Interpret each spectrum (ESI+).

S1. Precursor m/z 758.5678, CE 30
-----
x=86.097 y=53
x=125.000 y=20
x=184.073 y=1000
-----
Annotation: [M+H]+ of PC 34:2, C42H80NO8P. Observed at 5.0 min.
Peak assignments: 86.097 C5H12N+; 184.073 C5H15NO4P+

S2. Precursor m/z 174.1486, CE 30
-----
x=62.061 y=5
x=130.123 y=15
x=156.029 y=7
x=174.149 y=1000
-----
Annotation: Ion formula C9H20NO2+; adduct and structure open. Observed at 5.0 min.
Peak assignments: 62.061 C2H8NO+; 130.123 C7H16NO+ (loss of C2H4O); 174.149 precursor

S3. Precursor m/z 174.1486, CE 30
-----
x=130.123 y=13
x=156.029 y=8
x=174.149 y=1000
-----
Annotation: Ion formula C9H20NO2+; adduct and structure open. Observed at 5.0 min.
Peak assignments: 130.123 C7H16NO+ (loss of C2H4O); 174.149 precursor

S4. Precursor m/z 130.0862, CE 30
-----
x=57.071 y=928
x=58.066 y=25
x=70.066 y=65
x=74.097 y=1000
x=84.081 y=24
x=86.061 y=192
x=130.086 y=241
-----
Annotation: Ion C6H12NO2+, likely [M+H]+ of C6H11NO2; structure open. Observed at 5.0 min.
Peak assignments: 57.071 C4H9+ (loss of C2H3NO2); 70.066 C4H8N+ (loss of C2H4O2); 74.097 C4H12N+ (loss of C2O2); 86.061 C4H8NO+ (loss of C2H4O); 130.086 precursor
Structure candidates for C6H11NO2 [M+H]+, most likely first: Pipecolic acid, O=C(O)C1CCCCN1: 20%; N-(2-methylpropyl)-2-oxoacetamide, CC(C)CNC(=O)C=O: 4%; not listed: 76%

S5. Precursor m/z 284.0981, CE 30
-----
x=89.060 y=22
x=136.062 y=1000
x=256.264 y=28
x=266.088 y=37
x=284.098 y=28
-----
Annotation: Ion C10H14N5O5+, likely [M+H]+ of C10H13N5O5; structure open. Observed at 5.0 min.
Peak assignments: 136.062 C5H6N5+; 284.098 precursor

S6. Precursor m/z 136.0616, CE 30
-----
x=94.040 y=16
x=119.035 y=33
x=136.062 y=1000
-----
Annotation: Ion formula C5H6N5+; adduct and structure open. May be an in-source fragment. Observed at 5.0 min.
Peak assignments: 94.040 C4H4N3+ (loss of CH2N2); 119.035 C5H3N4+ (loss of NH3); 136.062 precursor

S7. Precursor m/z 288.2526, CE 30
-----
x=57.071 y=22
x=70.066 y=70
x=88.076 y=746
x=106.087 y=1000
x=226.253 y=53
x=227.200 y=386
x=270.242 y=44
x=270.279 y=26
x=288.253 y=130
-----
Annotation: Level 2: Lauryl diethanolamide | C16H33NO3 | [M+H]+ | CCCCCCCCCCCC(=O)N(CCO)CCO Chain, branch and double-bond positions are not determined. Observed at 5.0 min.
Peak assignments: 70.066 C4H8N+; 88.076 C4H10NO+; 106.087 C4H12NO2+; 227.200 C14H27O2+ (loss of C2H7NO); 270.242 C16H32NO2+ (loss of H2O); 288.253 precursor

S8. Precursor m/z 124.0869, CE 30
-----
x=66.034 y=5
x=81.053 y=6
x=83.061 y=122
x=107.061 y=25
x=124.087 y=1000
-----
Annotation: Ion formula C6H10N3+; adduct and structure open. Observed at 5.0 min.
Peak assignments: 66.034 C4H4N+ (loss of C2H6N2); 83.061 C4H7N2+ (loss of C2H3N); 107.061 C6H7N2+ (loss of NH3); 124.087 precursor

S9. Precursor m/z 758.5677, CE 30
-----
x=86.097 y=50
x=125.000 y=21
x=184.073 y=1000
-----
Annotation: [M+H]+ of PC 34:2, C42H80NO8P. Observed at 4.9 min.
Peak assignments: 86.097 C5H12N+; 184.073 C5H15NO4P+

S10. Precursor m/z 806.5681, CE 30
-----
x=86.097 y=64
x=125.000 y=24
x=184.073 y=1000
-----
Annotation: PC 38:6, C46H80NO8P, [M+H]+; phosphatidylcholine by its class-specific fragments. Observed at 5.0 min.
Peak assignments: 86.097 C5H12N+; 184.073 C5H15NO4P+

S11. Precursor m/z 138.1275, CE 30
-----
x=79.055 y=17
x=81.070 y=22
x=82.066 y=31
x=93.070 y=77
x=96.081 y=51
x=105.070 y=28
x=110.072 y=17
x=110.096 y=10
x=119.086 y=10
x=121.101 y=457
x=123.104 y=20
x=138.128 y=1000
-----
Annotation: Ion formula C9H16N+; adduct and structure open. Observed at 5.0 min.
Peak assignments: 81.070 C6H9+ (loss of C3H7N); 82.066 C5H8N+ (loss of C4H8); 93.070 C7H9+ (loss of C2H7N); 96.081 C6H10N+ (loss of C3H6); 121.101 C9H13+ (loss of NH3); 138.128 precursor

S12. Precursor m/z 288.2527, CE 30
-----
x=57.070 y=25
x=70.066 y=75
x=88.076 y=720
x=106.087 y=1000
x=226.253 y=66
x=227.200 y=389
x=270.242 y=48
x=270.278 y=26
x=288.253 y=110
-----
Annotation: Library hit: Lauryl diethanolamide; C16H33NO3; [M+H]+; CCCCCCCCCCCC(=O)N(CCO)CCO. Branching and double-bond position are not determined by this spectrum. Observed at 4.9 min.
Peak assignments: 70.066 C4H8N+; 88.076 C4H10NO+; 106.087 C4H12NO2+; 227.200 C14H27O2+ (loss of C2H7NO); 270.242 C16H32NO2+ (loss of H2O); 288.253 precursor

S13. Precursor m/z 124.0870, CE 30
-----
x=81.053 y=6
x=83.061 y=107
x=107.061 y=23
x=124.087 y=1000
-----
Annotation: Ion formula C6H10N3+; adduct and structure open. Observed at 4.9 min.
Peak assignments: 83.061 C4H7N2+ (loss of C2H3N); 107.061 C6H7N2+ (loss of NH3); 124.087 precursor

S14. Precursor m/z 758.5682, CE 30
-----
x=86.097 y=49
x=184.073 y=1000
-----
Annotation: [M+H]+ of PC 34:2, C42H80NO8P. Observed at 5.0 min.
Peak assignments: 86.097 C5H12N+; 184.073 C5H15NO4P+

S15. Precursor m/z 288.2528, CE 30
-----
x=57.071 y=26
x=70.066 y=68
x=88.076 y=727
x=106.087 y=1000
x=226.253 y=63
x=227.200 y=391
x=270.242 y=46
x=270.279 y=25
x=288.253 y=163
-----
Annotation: Putatively Lauryl diethanolamide (C16H33NO3, [M+H]+): CCCCCCCCCCCC(=O)N(CCO)CCO The spectrum does not place double bonds or branches. Observed at 5.1 min.
Peak assignments: 70.066 C4H8N+; 88.076 C4H10NO+; 106.087 C4H12NO2+; 227.200 C14H27O2+ (loss of C2H7NO); 270.242 C16H32NO2+ (loss of H2O); 288.253 precursor

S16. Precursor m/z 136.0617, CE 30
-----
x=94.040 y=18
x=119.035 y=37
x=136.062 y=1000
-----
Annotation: Ion formula C5H6N5+; adduct and structure open. May be an in-source fragment. Observed at 4.9 min.
Peak assignments: 94.040 C4H4N3+ (loss of CH2N2); 119.035 C5H3N4+ (loss of NH3); 136.062 precursor

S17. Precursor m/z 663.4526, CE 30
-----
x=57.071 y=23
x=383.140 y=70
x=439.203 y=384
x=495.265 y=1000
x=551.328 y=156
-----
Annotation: [M+H]+, C42H63O4P, CC(C)(C)c1ccc(OP(=O)(Oc2ccc(C(C)(C)C)cc2C(C)(C)C)Oc2ccc(C(C)(C)C)cc2C(C)(C)C)c(C(C)(C)C)c1, Tris(2,4-di-tert-butylphenyl)phosphate [level 2]. Observed at 4.9 min.
Peak assignments: 383.140 C22H24O4P+; 439.203 C26H32O4P+; 495.265 C30H40O4P+; 551.328 C34H48O4P+

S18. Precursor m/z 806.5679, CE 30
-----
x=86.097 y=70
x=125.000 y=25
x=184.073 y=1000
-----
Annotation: Fragments are those of a phosphatidylcholine. Mass fits PC 38:6, C46H80NO8P, as [M+H]+. Observed at 5.0 min.
Peak assignments: 86.097 C5H12N+; 184.073 C5H15NO4P+

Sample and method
Species: Mus musculus
Mass spectrometer: Thermo Q Exactive HF-X Orbitrap
Method: HILIC positive mode
Genotype: wild type
Material: Liver
Treatment: fed (control)
Extract: acetonitrile/methanol/water 4/4/2
Study: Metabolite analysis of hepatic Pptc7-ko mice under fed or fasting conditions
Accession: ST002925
